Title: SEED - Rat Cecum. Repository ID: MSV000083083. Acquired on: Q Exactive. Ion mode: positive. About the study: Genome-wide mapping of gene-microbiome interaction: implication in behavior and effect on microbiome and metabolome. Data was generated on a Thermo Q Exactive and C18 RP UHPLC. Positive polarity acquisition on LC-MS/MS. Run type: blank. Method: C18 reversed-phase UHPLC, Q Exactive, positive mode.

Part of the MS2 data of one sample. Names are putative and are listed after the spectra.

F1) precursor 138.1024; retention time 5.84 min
strong (>30%): 138.1023 [C7H12N3+ precursor]
medium (5-30%): 97.0760 [C5H9N2+]
weak (<5%): 56.0499 [C3H6N+] 56.9426 57.0452 [C2H5N2+] 69.0450 [C3H5N2+] 70.0652 [C4H8N+] 72.9373 80.0495 [C5H6N+] 83.0605 [C4H7N2+] 90.9476 94.0649 [C6H8N+] 95.0601 [C5H7N2+] 96.0806 [C6H10N+] 97.0393 98.0603 98.0711 [C4H8N3+] 98.0962 [C6H12N+] 111.0914 [C6H11N2+] 113.9636 121.0758 [C7H9N2+] 123.0788 131.9743
F2) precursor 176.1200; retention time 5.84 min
strong (>30%): 176.1180 [C10H14N3+ precursor]
medium (5-30%): 135.0914 [C8H11N2+] 136.0867 [C7H10N3+]
weak (<5%): 94.0650 [C6H8N+] 95.0602 [C5H7N2+] 107.0604 [C6H7N2+] 108.0807 [C7H10N+] 109.0758 [C6H9N2+] 118.0650 [C8H8N+] 133.0759 [C8H9N2+] 134.0708 [C7H8N3+] 134.0960 [C9H12N+] 135.0548 135.0658 136.0992 [C8H12N2+•] 137.0948 147.0906 148.0868 [C8H10N3+] 148.1119 149.1069 [C9H13N2+] 154.0973 158.0709 159.0662 159.0911 [C10H11N2+] 160.0867 [C9H10N3+] 160.0990 161.0944 [C9H11N3+•]
F3) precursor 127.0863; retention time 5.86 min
strong (>30%): 59.0608 [C2H7N2+] 85.0761 [C4H9N2+] 127.0867 [C6H11N2O+ precursor]
medium (5-30%): 58.0656 [C3H8N+] 60.0448 [C2H6NO+] 68.0497 [C4H6N+] 69.0338 [C4H5O+] 69.0701 [C5H9+] 82.0654 [C5H8N+] 84.0556 84.0809 [C5H10N+] 85.0398 [C3H5N2O+] 85.0514 86.0599 [C4H8NO+] 86.0965 99.0915 [C5H11N2+] 109.0762 [C6H9N2+]
weak (<5%): 56.0499 [C3H6N+] 57.9353 70.0654 [C4H8N+] 83.0605 [C4H7N2+] 84.0445 [C4H6NO+] 110.0601 [C6H8NO+] 110.0966 116.9720
F4) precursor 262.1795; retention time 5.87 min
strong (>30%): 58.0656 [C3H8N+] 262.1798 [C16H24NO2+ precursor]
medium (5-30%): 57.0702 [C4H9+] 189.0904 [C12H13O2+]
weak (<5%): 149.0599 [C9H9O2+] 164.1066 [C10H14NO+] 203.0926 204.1129 219.1579 245.1540 [C16H21O2+]
F5) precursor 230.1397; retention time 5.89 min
strong (>30%): 230.1405 [C12H16N5+ precursor]
medium (5-30%): 124.0869 [C6H10N3+] 148.0867 [C8H10N3+] 189.1134 [C10H13N4+]
weak (<5%): 58.0656 [C3H8N+] 82.0652 [C5H8N+] 107.0605 [C6H7N2+] 149.0709 149.0824 [C7H9N4+] 172.0872 [C10H10N3+] 188.1189 [C11H14N3+] 213.1151
F6) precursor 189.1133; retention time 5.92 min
strong (>30%): 189.1138 [C10H13N4+ precursor]
medium (5-30%): 148.0867 [C8H10N3+] 149.0821 [C7H9N4+] 172.0866 [C10H10N3+] 173.0821 [C9H9N4+]
weak (<5%): 59.0305 70.8784 80.9481 107.0606 [C6H7N2+] 108.0552 [C5H6N3+] 132.0561 [C7H6N3+] 147.0917 [C9H11N2+] 149.0237 149.0709 156.9701 162.1026 [C9H12N3+] 173.1074 174.1155 182.1042
F7) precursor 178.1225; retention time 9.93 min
strong (>30%): 119.0490 [C8H7O+] 178.1223 [C11H16NO+ precursor]
medium (5-30%): 58.0655 [C3H8N+] 88.0215 91.0542 [C7H7+] 134.0964 [C9H12N+]
weak (<5%): 148.0251 155.9750 157.0191 160.1120 [C11H14N+]
F8) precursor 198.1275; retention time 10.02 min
strong (>30%): 91.0541 [C7H7+]
medium (5-30%): 74.0965 115.9638 198.1275 [C14H16N+ precursor]
F9) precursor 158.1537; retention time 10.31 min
strong (>30%): 102.0912 [C5H12NO+] 158.1538 [C9H20NO+ precursor]
medium (5-30%): 57.0703 [C4H9+] 76.9331 117.9593 135.9699
weak (<5%): 94.9434 115.9638
F10) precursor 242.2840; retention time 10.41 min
strong (>30%): 242.2838 [C16H36N+ precursor]
medium (5-30%): 57.0703 [C4H9+] 71.0857 [C5H11+] 75.9743 89.0168
F11) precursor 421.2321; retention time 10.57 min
strong (>30%): 146.9815 [C2H5NaO4P+] 421.2318 [C18H39NaO7P+ precursor]
medium (5-30%): 203.0430 221.0542 [C6H15NaO5P+] 321.1436 [C12H27NaO6P+]
weak (<5%): 55.9778 203.9651 276.1611 393.6874
F12) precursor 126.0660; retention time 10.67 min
strong (>30%): 126.0661 [C5H8N3O+ precursor]
medium (5-30%): 84.0445 [C4H6NO+]
weak (<5%): 55.0546 [C4H7+] 57.9351 59.0608 [C2H7N2+] 69.0701 84.0557 [C3H6N3+] 84.0808 84.9458 85.0395 [C3H5N2O+] 85.0514 102.9562 116.9717
F13) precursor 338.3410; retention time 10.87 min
strong (>30%): 57.0705 [C4H9+] 69.0701 [C5H9+] 83.0854 [C6H11+] 95.0854 [C7H11+] 97.1012 [C7H13+] 135.1172 [C10H15+] 303.3044 [C22H39+] 338.3408 [C22H44NO+ precursor]
medium (5-30%): 55.0547 [C4H7+] 67.0548 [C5H7+] 71.0861 [C5H11+] 81.0703 [C6H9+] 85.1015 [C6H13+] 97.0650 [C6H9O+] 100.0758 [C5H10NO+] 107.0857 [C8H11+] 109.1012 [C8H13+] 111.0803 [C7H11O+] 111.1171 [C8H15+] 114.0915 [C6H12NO+] 121.1015 [C9H13+] 123.1169 [C9H15+] 125.0961 [C8H13O+] 142.1228 [C8H16NO+] 149.1328 [C11H17+] 163.1482 [C12H19+] 321.3153 [C22H41O+] 330.0626
F14) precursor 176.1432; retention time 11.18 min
strong (>30%): 176.1430 [C12H18N+ precursor]
medium (5-30%): 134.0964 [C9H12N+]
weak (<5%): 101.8501 134.0713 153.9368

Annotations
F1 (138.1024): Ion formula C7H12N3+; adduct and structure open.
F2 (176.1200): Ion formula C10H14N3+; adduct and structure open.
F3 (127.0863): Ion formula C6H11N2O+; adduct and structure open.
F4 (262.1795): Ion formula C16H24NO2+; adduct and structure open.
F5 (230.1397): Ion formula C12H16N5+; adduct and structure open.
F6 (189.1133): Ion formula C10H13N4+; adduct and structure open. Possibly formed in the source.
F7 (178.1225): Ion formula C11H16NO+; adduct and structure open.
Chance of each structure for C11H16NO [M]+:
  (3-formylphenyl)methyl-trimethylazanium, C[N+](C)(C)Cc1cccc(C=O)c1, p=17%
  (2-formylphenyl)methyl-trimethylazanium, C[N+](C)(C)Cc1ccccc1C=O, p=17%
  trimethyl(phenacyl)azanium, C[N+](C)(C)CC(=O)c1ccccc1, p=16%
  (4-formylphenyl)methyl-trimethylazanium, C[N+](C)(C)Cc1ccc(C=O)cc1, p=4%
  not listed, p=46%
F8 (198.1275): Ion formula C14H16N+; adduct and structure open. Likely class: Benzene and substituted derivatives.
F9 (158.1537): C9H20NO+; most likely C9H19NO as [M+H]+. No structure assigned.
F10 (242.2840): Ion formula C16H36N+; adduct and structure open.
F11 (421.2321): C18H39NaO7P+; most likely C18H39O7P as [M+Na]+. No structure assigned. Likely class: Organic phosphoric acids and derivatives.
Chance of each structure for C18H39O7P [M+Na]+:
  Tri(butoxyethyl)phosphate, CCCCOCCOP(=O)(OCCOCCCC)OCCOCCCC, p=10%
  not listed, p=90%
F12 (126.0660): C5H8N3O+; most likely C5H7N3O as [M+H]+. No structure assigned.
Chance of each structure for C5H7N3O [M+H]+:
  2-amino-4-hydroxy-6-methylpyrimidine, Cc1cc(O)nc(N)n1, p=30%
  not listed, p=70%
F13 (338.3410): [M+H]+ of FA 22:1 amide, C22H43NO; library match, given at the level the spectrum supports.
F14 (176.1432): Ion formula C12H18N+; adduct and structure open.
